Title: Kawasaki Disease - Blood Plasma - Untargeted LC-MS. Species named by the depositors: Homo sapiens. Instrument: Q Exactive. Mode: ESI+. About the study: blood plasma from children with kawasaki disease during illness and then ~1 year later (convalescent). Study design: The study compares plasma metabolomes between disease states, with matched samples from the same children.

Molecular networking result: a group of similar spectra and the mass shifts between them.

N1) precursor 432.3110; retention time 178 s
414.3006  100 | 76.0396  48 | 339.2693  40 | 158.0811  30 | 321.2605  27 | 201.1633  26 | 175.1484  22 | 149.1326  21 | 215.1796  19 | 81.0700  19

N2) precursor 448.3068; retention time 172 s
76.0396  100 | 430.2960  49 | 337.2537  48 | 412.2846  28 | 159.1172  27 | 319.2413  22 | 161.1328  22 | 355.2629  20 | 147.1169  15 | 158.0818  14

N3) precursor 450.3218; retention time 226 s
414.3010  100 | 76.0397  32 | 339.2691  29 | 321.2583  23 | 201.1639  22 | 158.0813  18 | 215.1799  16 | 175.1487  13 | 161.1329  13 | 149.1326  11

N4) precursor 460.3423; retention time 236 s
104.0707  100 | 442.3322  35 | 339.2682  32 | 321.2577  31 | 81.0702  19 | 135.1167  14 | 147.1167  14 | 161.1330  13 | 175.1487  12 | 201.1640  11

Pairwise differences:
N3 - N1: 18.0107 (+H2O)
N3 - N2: 2.0150 (+H2)
N4 - N1: 28.0313 (+C2H4)

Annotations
N3: C26H43NO5, seen as [M+H]+. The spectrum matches Glycoursodeoxycholic acid, CC(CCC(=O)NCC(=O)O)C1CCC2C3C(O)CC4CC(O)CCC4(C)C3CCC12C (MSI level 2). Belongs to Lipids and lipid-like molecules > Steroids and steroid derivatives.
N1: Glycoursodeoxycholic acid, C26H43NO5, [M+H-H2O]+, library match (level 2). SMILES CC(CCC(=O)NCC(=O)O)C1CCC2C3C(O)CC4CC(O)CCC4(C)C3CCC12C
N2: Ion C26H42NO5+, likely [M+H]+ of C26H41NO5; structure open.
N4: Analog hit: Ser-HDCA | CC(CCC(=O)NC(CO)C(=O)O)C1CCC2C3CC(O)C4CC(O)CCC4(C)C3CCC12C | [M+H-H2O]+ | delta -1.9793 | +CH2 -O. Ion formula C28H46NO4+.
